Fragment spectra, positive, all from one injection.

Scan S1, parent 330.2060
58.0656 = 0.18 = C3H8N+; 84.0809 = 0.11 = C5H10N+; 102.0914 = 0.29 = C5H12NO+; 107.0493 = 0.01; 135.0805 = 0.23 = C9H11O+; 267.1379 = 0.08 = C18H19O2+ (loss of C2H9NO)
330.2064 = 1.00 = C20H28NO3+ (precursor)
Interpretation: Likely formula C20H27NO3 ([M+H]+, ion C20H28NO3+). RT 0.4 min.
Possible structures for C20H27NO3 [M+H]+ (probability): CN(C)CC(O)COc1ccc(C(C)(C)c2ccc(O)cc2)cc1 (0.48) | COc1cccc(CCc2ccccc2OCC(O)CN(C)C)c1 (0.20) | none of these (0.32)

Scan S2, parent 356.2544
70.0654 = 0.07 = C4H8N+; 96.0807 = 0.10 = C6H10N+; 113.1073 = 0.05 = C6H13N2+; 114.0913 = 0.65 = C6H12NO+; 115.0754 = 0.04 = C6H11O2+; 130.0863 = 0.04 = C6H12NO2+
182.1540 = 0.04 = C11H20NO+; 199.1805 = 0.05 = C11H23N2O+; 207.1492 = 0.27 = C12H19N2O+; 208.1331 = 0.07 = C12H18NO2+; 209.1648 = 0.06 = C12H21N2O+; 225.1598 = 0.14 = C12H21N2O2+
226.1439 = 0.06 = C12H20NO3+; 227.1754 = 0.10 = C12H23N2O2+; 228.1594 = 0.16 = C12H22NO3+; 243.1700 = 0.13 = C12H23N2O3+; 252.1704 = 0.05 = C13H22N3O2+; 269.1855 = 0.04 = C14H25N2O3+ (loss of C4H9NO)
320.2329 = 0.84 = C18H30N3O2+ (loss of 2 H2O); 338.2434 = 1.00 = C18H32N3O3+ (loss of H2O); 339.2279 = 0.08 = C18H31N2O4+ (loss of NH3); 356.2545 = 0.64 = C18H34N3O4+ (precursor)
Interpretation: Likely formula C18H33N3O4 ([M+H]+, ion C18H34N3O4+). RT 2.0 min.

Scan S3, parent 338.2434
69.0701 = 0.03; 95.0491 = 0.08 = C6H7O+; 96.0807 = 0.20 = C6H10N+; 111.0916 = 0.03; 112.0757 = 0.04 = C6H10NO+; 113.1073 = 0.08 = C6H13N2+
114.0913 = 0.75 = C6H12NO+; 115.0753 = 0.03; 131.1178 = 0.04 = C6H15N2O+; 207.1491 = 0.35 = C12H19N2O+; 208.1331 = 0.24 = C12H18NO2+; 209.1648 = 0.07 = C12H21N2O+
224.1757 = 0.04 = C12H22N3O+; 225.1598 = 0.10 = C12H21N2O2+; 226.1912 = 0.05 = C12H24N3O+; 227.1754 = 0.12 = C12H23N2O2+; 228.1593 = 0.09 = C12H22NO3+; 252.1704 = 0.05 = C13H22N3O2+ (loss of C5H10O)
320.2328 = 0.88 = C18H30N3O2+ (loss of H2O); 321.2169 = 0.06 = C18H29N2O3+ (loss of NH3); 338.2433 = 1.00 = C18H32N3O3+ (precursor)
Interpretation: Composition C18H32N3O3+; not identified further. RT 2.0 min.

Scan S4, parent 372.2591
89.0597 = 1.00 = C4H9O2+; 133.0858 = 0.80 = C6H13O3+; 177.1120 = 0.11 = C8H17O4+; 283.1745 = 0.04; 327.2007 = 0.12 = C14H31O8+ (loss of C2H7N)
Interpretation: Likely formula C16H34O8 ([M+NH4]+, ion C16H38NO8+). RT 2.3 min.
Possible structures for C16H34O8 [M+NH4]+ (probability): CCOCCOCCOCCOCCOCCOCCOCCO (0.20) | none of these (0.80)

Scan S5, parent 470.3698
96.0808 = 0.04 = C6H10N+; 114.0914 = 0.24 = C6H12NO+; 131.1179 = 0.03 = C6H15N2O+; 193.8767 = 0.02; 198.9634 = 0.02; 209.1651 = 0.10 = C12H21N2O+
226.1916 = 0.02 = C12H24N3O+; 227.1758 = 0.31 = C12H23N2O2+; 228.1598 = 0.03 = C12H22NO3+; 230.1064 = 0.02; 244.2020 = 0.27 = C12H26N3O2+; 293.9942 = 0.02
299.0834 = 0.02; 322.2489 = 0.15 = C18H32N3O2+; 339.2759 = 0.10 = C18H35N4O2+; 340.2599 = 0.16 = C18H34N3O3+; 357.2865 = 0.25 = C18H37N4O3+; 361.8238 = 0.02
452.3601 = 0.08 = C24H46N5O3+ (loss of H2O); 453.3440 = 0.12 = C24H45N4O4+ (loss of NH3); 466.2879 = 0.02; 470.3705 = 1.00 = C24H48N5O4+ (precursor)
Interpretation: Composition C24H48N5O4+; not identified further. RT 2.6 min.

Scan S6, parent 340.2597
96.0808 = 0.15 = C6H10N+; 113.1074 = 0.07 = C6H13N2+; 114.0914 = 0.17 = C6H12NO+; 209.1651 = 0.47 = C12H21N2O+; 226.1916 = 0.05 = C12H24N3O+; 227.1757 = 0.26 = C12H23N2O2+
322.2489 = 1.00 = C18H32N3O2+ (loss of H2O); 340.2599 = 0.67 = C18H34N3O3+ (precursor)
Interpretation: Composition C18H34N3O3+; not identified further. Possibly an in-source product of S5. RT 2.6 min.

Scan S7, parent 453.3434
96.0807 = 0.14 = C6H10N+; 113.1072 = 0.06 = C6H13N2+; 114.0913 = 0.38 = C6H12NO+; 208.1808 = 0.04 = C12H22N3+; 209.1648 = 0.49 = C12H21N2O+; 226.1914 = 0.15 = C12H24N3O+
227.1754 = 0.07 = C12H23N2O2+; 228.1593 = 0.17 = C12H22NO3+; 321.2644 = 0.04; 322.2485 = 0.65 = C18H32N3O2+; 339.2755 = 0.06 = C18H35N4O2+; 340.2595 = 0.09 = C18H34N3O3+
435.3328 = 1.00 = C24H43N4O3+ (loss of H2O); 453.3434 = 0.86 = C24H45N4O4+ (precursor)
Interpretation: Composition C24H45N4O4+; not identified further. Likely class: Lactams. RT 3.3 min.

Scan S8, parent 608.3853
87.0443 = 0.11 = C4H7O2+; 89.0599 = 1.00 = C4H9O2+; 131.0706 = 0.03; 133.0862 = 0.53 = C6H13O3+; 177.1126 = 0.08 = C8H17O4+; 447.3477 = 0.03
Interpretation: Tentative: HO-PEG13-OH (C26H54O14, [M+NH4]+), OCCOCCOCCOCCOCCOCCOCCOCCOCCOCCOCCOCCOCCO, or a close isomer. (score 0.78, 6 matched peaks). RT 3.6 min.

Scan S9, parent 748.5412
55.0548 = 0.13 = C4H7+; 57.0704 = 0.17 = C4H9+; 59.0496 = 0.53 = C3H7O+; 69.0702 = 0.05 = C5H9+; 73.0287 = 0.04; 73.0651 = 0.05 = C4H9O+
83.0857 = 0.09 = C6H11+; 87.0442 = 0.09 = C4H7O2+; 87.0806 = 0.12 = C5H11O+; 89.0598 = 1.00 = C4H9O2+; 101.0962 = 0.32 = C6H13O+; 103.0754 = 0.22 = C5H11O2+
117.0911 = 0.05 = C6H13O2+; 129.0910 = 0.04; 131.1068 = 0.08 = C7H15O2+; 133.0860 = 0.12 = C6H13O3+; 142.1227 = 0.03; 145.1224 = 0.23 = C8H17O2+
147.1016 = 0.05 = C7H15O3+; 159.1382 = 0.15 = C9H19O2+; 177.0883 = 0.05; 207.0991 = 0.07
Interpretation: Likely formula C36H74O14 ([M+NH4]+, ion C36H78NO14+). RT 8.0 min.

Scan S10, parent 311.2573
55.0546 = 0.26 = C4H7+; 57.0339 = 0.34 = C3H5O+; 57.0702 = 0.31 = C4H9+; 67.0545 = 0.43 = C5H7+; 69.0701 = 0.87 = C5H9+; 71.0857 = 0.18 = C5H11+
79.0543 = 0.14 = C6H7+; 81.0699 = 0.59 = C6H9+; 83.0855 = 0.66 = C6H11+; 93.0698 = 0.25 = C7H9+; 95.0854 = 0.56 = C7H11+; 97.1011 = 0.59 = C7H13+
107.0854 = 0.28 = C8H11+; 109.1010 = 0.20 = C8H13+; 121.1010 = 0.38 = C9H13+; 123.1166 = 0.14 = C9H15+; 135.1166 = 0.42 = C10H15+; 137.1323 = 0.14 = C10H17+
139.1116 = 0.14 = C9H15O+; 149.1323 = 0.19 = C11H17+; 155.0813 = 0.63; 311.2569 = 1.00 = C19H35O3+ (precursor)
Interpretation: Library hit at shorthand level: MG 16:1 | C19H36O4 | [M+H-H2O]+. RT 8.6 min.

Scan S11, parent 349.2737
67.0545 = 0.17 = C5H7+; 81.0699 = 0.27 = C6H9+; 83.0855 = 0.26 = C6H11+; 93.0697 = 0.19 = C7H9+; 95.0854 = 0.52 = C7H11+; 107.0490 = 0.24 = C7H7O+
107.0854 = 0.54 = C8H11+; 119.0854 = 0.19 = C9H11+; 121.1010 = 0.24 = C9H13+; 123.0803 = 0.21 = C8H11O+; 135.1166 = 0.19 = C10H15+; 139.0864 = 0.21
145.1010 = 0.48 = C11H13+; 149.1325 = 0.20 = C11H17+; 161.1322 = 0.19 = C12H17+; 173.0596 = 0.15; 177.0880 = 0.26; 187.1115 = 0.14 = C13H15O+
242.9295 = 0.15; 303.2671 = 0.28 = C21H35O+ (loss of CH2O2); 331.2622 = 1.00 = C22H35O2+ (loss of H2O); 349.2714 = 0.19 = C22H37O3+ (precursor)
Interpretation: Composition C22H37O3+; not identified further. RT 9.0 min.

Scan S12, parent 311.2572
55.0547 = 0.41 = C4H7+; 57.0339 = 0.51 = C3H5O+; 57.0703 = 0.35 = C4H9+; 67.0545 = 0.49 = C5H7+; 69.0701 = 0.98 = C5H9+; 71.0857 = 0.19 = C5H11+
79.0543 = 0.14 = C6H7+; 81.0699 = 0.84 = C6H9+; 83.0855 = 0.88 = C6H11+; 93.0698 = 0.30 = C7H9+; 95.0854 = 0.73 = C7H11+; 97.0647 = 0.13 = C6H9O+
97.1011 = 0.62 = C7H13+; 107.0854 = 0.28 = C8H11+; 109.1010 = 0.28 = C8H13+; 111.1167 = 0.16 = C8H15+; 121.1010 = 0.58 = C9H13+; 123.1166 = 0.19 = C9H15+
135.1166 = 0.44 = C10H15+; 137.1323 = 0.11 = C10H17+; 149.1323 = 0.18 = C11H17+; 311.2570 = 1.00 = C19H35O3+ (precursor)
Interpretation: Composition C19H35O3+; not identified further. RT 9.0 min.

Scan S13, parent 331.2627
69.0701 = 0.17 = C5H9+; 81.0700 = 0.11 = C6H9+; 93.0698 = 0.08 = C7H9+; 95.0854 = 0.12 = C7H11+; 107.0854 = 0.16 = C8H11+; 109.1011 = 0.07 = C8H13+
119.0854 = 0.21 = C9H11+; 121.1011 = 0.08 = C9H13+; 133.1010 = 0.23 = C10H13+; 135.0802 = 0.11 = C9H11O+; 135.1167 = 0.16 = C10H15+; 147.1167 = 0.09 = C11H15+
161.1324 = 0.09 = C12H17+; 163.1480 = 0.08 = C12H19+; 175.1480 = 0.17 = C13H19+; 177.1272 = 0.10 = C12H17O+; 179.1429 = 0.11 = C12H19O+; 191.1428 = 0.29 = C13H19O+
203.1792 = 0.10 = C15H23+; 290.1565 = 0.16; 303.2673 = 0.45 = C21H35O+ (loss of CO); 331.2626 = 1.00 = C22H35O2+ (precursor)
Interpretation: Composition C22H35O2+; not identified further. RT 9.1 min.

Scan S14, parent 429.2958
69.0701 = 0.04 = C5H9+; 115.0753 = 0.11 = C6H11O2+; 116.1069 = 0.20 = C6H14NO+; 142.0862 = 0.13 = C7H12NO2+; 170.1537 = 0.11 = C10H20NO+; 177.0882 = 0.12
199.1802 = 0.07 = C11H23N2O+; 214.1436 = 0.57 = C11H20NO3+; 225.1596 = 0.24 = C12H21N2O2+; 227.1754 = 0.12 = C12H23N2O2+; 243.1700 = 1.00 = C12H23N2O3+; 297.2164 = 0.26 = C16H29N2O3+
411.2850 = 0.11 = C22H39N2O5+ (loss of H2O); 429.2956 = 0.86 = C22H41N2O6+ (precursor)
Interpretation: Composition C22H41N2O6+; not identified further. RT 9.3 min.

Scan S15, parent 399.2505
55.0547 = 0.40 = C4H7+; 57.0704 = 1.00 = C4H9+; 77.9430 = 0.07; 81.0700 = 0.07 = C6H9+; 83.0857 = 0.14 = C6H11+; 98.9842 = 0.13 = H4O4P+
101.0962 = 0.54 = C6H13O+; 120.0580 = 0.08; 126.0036 = 0.08; 143.0107 = 0.09 = C2H8O5P+; 146.0208 = 0.07; 163.9185 = 0.08
175.8670 = 0.08; 192.0394 = 0.07; 199.0732 = 1.00 = C6H16O5P+; 229.1169 = 0.08; 252.1421 = 0.08; 269.7502 = 0.07
271.9397 = 0.08; 277.6957 = 0.07; 299.1610 = 0.10 = C12H28O6P+; 373.2202 = 0.08
Interpretation: [M+H]+ of C18H39O7P: Tri(butoxyethyl)phosphate, CCCCOCCOP(=O)(OCCOCCCC)OCCOCCCC. RT 9.4 min.
Possible structures for C18H39O7P [M+H]+ (probability): Tri(butoxyethyl)phosphate, CCCCOCCOP(=O)(OCCOCCCC)OCCOCCCC (0.92) | none of these (0.08)

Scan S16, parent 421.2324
146.9819 = 1.00 = C2H5NaO4P+; 163.0728 = 0.04; 177.0884 = 0.05; 203.0445 = 0.19 = C6H13NaO4P+; 221.0553 = 0.34 = C6H15NaO5P+; 303.2484 = 0.09
321.1438 = 0.76 = C12H27NaO6P+; 421.2329 = 0.98 = C18H39NaO7P+ (precursor)
Interpretation: Likely formula C18H39O7P ([M+Na]+, ion C18H39NaO7P+). RT 9.4 min.
Possible structures for C18H39O7P [M+Na]+ (probability): Tri(butoxyethyl)phosphate, CCCCOCCOP(=O)(OCCOCCCC)OCCOCCCC (0.17) | none of these (0.83)

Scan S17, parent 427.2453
167.1046 = 0.31 = C8H16NaO2+; 171.0056 = 0.04; 189.0162 = 0.04 = C8H6NaO4+; 301.1410 = 0.06 = C16H22NaO4+; 315.1202 = 0.54 = C16H20NaO5+; 427.2464 = 1.00 = C24H36NaO5+ (precursor)
Interpretation: Likely formula C24H36O5 ([M+Na]+, ion C24H36NaO5+). RT 10.3 min.
Possible structures for C24H36O5 [M+Na]+ (probability): CCCCC(CC)COC(=O)c1ccccc1C(=O)OCC(CC)CCC(C)=O (in silico) (0.08) | 2-O-octanoyl 1-O-octyl benzene-1,2-dicarboxylate, CCCCCCCCOC(=O)c1ccccc1C(=O)OC(=O)CCCCCCC (0.05) | none of these (0.87)

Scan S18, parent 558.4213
57.0340 = 0.17 = C3H5O+; 59.0497 = 1.00 = C3H7O+; 99.0806 = 0.04 = C6H11O+; 115.0756 = 0.13 = C6H11O2+; 117.0912 = 0.44 = C6H13O2+; 175.1333 = 0.09 = C9H19O3+
Interpretation: [M+NH4]+ of C27H56O10: PPG (9), CC(O)COC(C)COC(C)COC(C)COC(C)COC(C)COC(C)COC(C)COC(C)CO. Likely class: Organooxygen compounds. RT 11.2 min.
Possible structures for C27H56O10 [M+NH4]+ (probability): PPG (9), CC(O)COC(C)COC(C)COC(C)COC(C)COC(C)COC(C)COC(C)COC(C)CO (0.94) | none of these (0.06)

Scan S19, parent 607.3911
54.9750 = 0.04; 55.0484 = 0.04; 74.0256 = 0.05; 74.8955 = 0.04; 119.9671 = 0.04; 164.1245 = 0.04
172.0730 = 0.05; 220.8676 = 0.05; 240.0108 = 0.05; 255.1187 = 0.06; 261.2452 = 0.05; 310.3105 = 0.10
327.0783 = 0.10; 359.1504 = 0.05; 383.1414 = 0.32 = C22H24O4P+; 399.7541 = 0.05; 426.4352 = 0.05; 439.2040 = 0.75 = C26H32O4P+
495.2666 = 1.00 = C30H40O4P+; 516.0060 = 0.05; 525.5833 = 0.05; 598.7327 = 0.05
Interpretation: Likely formula C38H55O4P ([M+H]+, ion C38H56O4P+). Likely class: Organic phosphoric acids and derivatives. RT 12.5 min.
Possible structures for C38H55O4P [M+H]+ (probability): CC(C)(C)c1ccc(OP(=O)(Oc2ccc(C(C)(C)C)cc2C(C)(C)C)Oc2ccc(C(C)(C)C)cc2C(C)(C)C)cc1 (in silico) (0.16) | (2-tert-butylphenyl) bis(2,4-ditert-butylphenyl) phosphate, CC(C)(C)c1ccc(OP(=O)(Oc2ccccc2C(C)(C)C)Oc2ccc(C(C)(C)C)cc2C(C)(C)C)c(C(C)(C)C)c1 (0.05) | none of these (0.79)

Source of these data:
Sample origin: Methanobacterium
MS platform: Q-Exactive
Sample: method: Q-Exactive, MS2 high resolution; treatment: unlabelled
Dataset: Methanobacter - Natural Product screen
